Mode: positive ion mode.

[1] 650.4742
509.454(100.0%) "C32H61O4+",510.457(46.6%),568.419(27.8%),184.888(27.2%),591.402(27.0%) "C31H60O8P+ (C3H9N lost)",456.301(22.2%),590.397(21.1%),193.194(15.8%) "C14H25+",538.298(13.2%),123.118(12.7%) "C9H15+",382.346(12.7%),284.813(12.5%),647.435(12.1%),438.356(11.9%) "C26H48NO4+",304.062(11.7%),357.243(11.4%),84.093(11.1%),151.156(10.9%)
What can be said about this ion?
phosphatidylethanolamine; PE 29:0; C34H68NO8P; [M+H]+. tR 9.0 min.

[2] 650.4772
509.457(100.0%) "C32H61O4+",510.464(37.4%),255.252(10.3%),511.462(10.3%),95.086(8.8%) "C7H11+",193.194(8.6%) "C14H25+",285.240(6.7%) "C17H33O3+",225.223(5.5%) "C15H29O+",109.100(5.0%) "C8H13+",268.264(5.0%) "C17H34NO+",254.248(4.8%) "C16H32NO+",647.466(3.9%),379.236(3.6%),111.117(3.5%),299.261(3.4%),336.672(3.4%),648.428(3.4%),359.171(3.3%)
Best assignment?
[M+H]+ of PE 29:0, C34H68NO8P (rule-based lipid annotation). tR 8.4 min.

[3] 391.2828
149.023(100.0%) "C8H5O3+",150.027(13.7%),389.323(8.3%),121.027(7.5%) "C7H5O2+",167.033(6.5%) "C8H7O4+",389.307(6.1%),389.254(5.9%),153.130(4.8%),389.332(4.7%),158.080(4.4%),148.809(4.4%),125.135(4.2%),186.899(3.8%),272.192(3.8%),349.341(3.8%),78.904(3.7%),151.146(3.7%),153.100(3.7%)
What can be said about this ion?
C24H39O4+; most likely C24H38O4 as [M+H]+. No structure assigned. Confidence 0.95. tR 9.5 min.

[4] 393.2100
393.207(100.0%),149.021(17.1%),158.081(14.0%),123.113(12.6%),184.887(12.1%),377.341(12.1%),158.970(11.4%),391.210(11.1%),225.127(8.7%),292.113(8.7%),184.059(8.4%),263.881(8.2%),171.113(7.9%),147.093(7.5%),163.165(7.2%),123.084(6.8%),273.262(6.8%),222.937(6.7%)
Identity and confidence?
Unassigned. tR 9.5 min.

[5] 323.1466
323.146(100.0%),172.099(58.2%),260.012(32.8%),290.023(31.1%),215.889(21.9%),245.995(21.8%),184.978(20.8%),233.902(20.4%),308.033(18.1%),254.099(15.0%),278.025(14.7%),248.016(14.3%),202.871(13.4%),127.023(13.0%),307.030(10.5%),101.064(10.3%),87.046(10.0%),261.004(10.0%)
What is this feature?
Not annotated. tR 13.0 min.

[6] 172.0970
87.045(100.0%) "C4H7O2+ (C4H7NO lost)",93.056(15.6%) "C3H9O3+ (C5H5N lost)",86.063(11.0%),92.045(10.8%),100.076(9.6%) "C5H10NO+ (C3H4O2 lost)",112.072(9.0%),126.090(8.8%) "C7H12NO+ (CH2O2 lost)",170.092(8.6%),169.088(8.3%),117.057(7.5%)
What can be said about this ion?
The ion is C8H14NO3+. Confidence 0.90. tR 13.3 min.

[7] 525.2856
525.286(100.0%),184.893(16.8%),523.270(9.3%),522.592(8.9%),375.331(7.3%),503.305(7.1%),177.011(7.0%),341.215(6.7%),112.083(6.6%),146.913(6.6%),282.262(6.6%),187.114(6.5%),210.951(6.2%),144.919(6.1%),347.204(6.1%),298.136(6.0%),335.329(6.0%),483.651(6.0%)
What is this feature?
No confident match or formula. tR 9.4 min.

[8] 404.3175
120.082(100.0%) "C8H10N+",166.089(22.9%),121.085(15.5%),93.071(5.9%),149.061(5.4%) "C9H9O2+",165.058(4.5%),122.035(4.4%),329.817(4.2%),77.041(4.2%),107.048(3.8%) "C7H7O+",111.116(3.7%),107.063(3.6%),109.102(3.5%) "C8H13+",222.048(3.5%),298.804(3.5%),200.048(3.5%),300.852(3.5%),95.084(3.4%) "C7H11+"
What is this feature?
Tentative: Phe-C16:0 (C25H41NO3, [M+H]+), CCCCCCCCCCCCCCCC(=O)NC(Cc1ccccc1)C(=O)O, or a close isomer. The spectrum does not separate it from FA 16:0 amide of phenylalanine. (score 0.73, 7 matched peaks). tR 8.6 min.

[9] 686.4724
164.008(100.0%) "C2H8NNaO4P+",523.468(63.7%),686.472(53.0%) "C35H70NNaO8P+ (precursor)",120.967(52.5%) "C2H2O4P+",545.451(36.4%) "C33H62NaO4+",524.476(29.9%),644.438(27.3%),643.427(26.0%) "C33H65NaO8P+ (C2H5N lost)",401.204(17.5%) "C18H35NaO6P+",419.224(15.5%) "C20H36O7P+",546.462(15.2%) "C31H65NO4P+",145.995(14.5%),101.071(10.3%),525.478(10.2%),446.724(9.3%),81.075(9.2%),641.366(8.9%),184.888(8.5%)
What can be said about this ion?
C35H70NNaO8P+; most likely C35H70NO8P as [M+Na]+. No structure assigned. Confidence 0.93. tR 9.3 min.

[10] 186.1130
101.060(100.0%) "C5H9O2+ (C4H7NO lost)",87.044(27.3%) "C4H7O2+ (C5H9NO lost)",186.115(16.4%),126.090(11.8%) "C7H12NO+ (C2H4O2 lost)",102.062(10.5%),100.073(10.1%),144.056(8.2%),144.102(6.9%) "C7H14NO2+ (C2H2O lost)",87.071(6.1%),184.112(6.1%),119.086(4.7%),75.036(4.6%),112.074(4.5%),109.062(4.2%),99.007(3.9%),112.096(3.9%),103.986(3.7%),126.971(3.6%)
Annotation?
The ion is C9H16NO3+. Confidence 0.99. tR 14.0 min.

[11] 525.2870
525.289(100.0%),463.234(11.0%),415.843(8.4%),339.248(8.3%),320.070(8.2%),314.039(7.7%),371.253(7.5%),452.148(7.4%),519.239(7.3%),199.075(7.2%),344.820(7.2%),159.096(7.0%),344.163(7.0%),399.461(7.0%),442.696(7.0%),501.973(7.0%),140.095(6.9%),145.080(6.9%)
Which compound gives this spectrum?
Unknown. tR 5.4 min.

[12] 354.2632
182.118(100.0%) "C10H16NO2+",200.129(84.7%) "C10H18NO3+",312.253(54.5%) "C18H34NO3+ (C2H2O lost)",165.092(37.8%) "C10H13O2+",154.122(26.2%) "C9H16NO+",136.111(24.3%) "C9H14N+",164.109(22.5%),109.103(19.6%) "C8H13+",183.102(19.1%) "C10H15O3+",206.116(14.5%),137.097(14.1%) "C9H13O+",224.129(12.3%) "C12H18NO3+",81.071(12.0%) "C6H9+",294.241(11.8%) "C18H32NO2+ (C2H4O2 lost)",313.254(10.1%),201.133(10.0%),178.123(9.2%) "C11H16NO+",243.153(8.9%)
Annotation?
The ion is C20H36NO4+. Confidence 1.00. tR 6.8 min.

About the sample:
Source given for the study: environmental samples
Instrument: maXis
Preparation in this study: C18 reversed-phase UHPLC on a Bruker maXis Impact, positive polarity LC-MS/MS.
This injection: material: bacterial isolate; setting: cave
Study: Cave Bacteria Metabolic Profiling
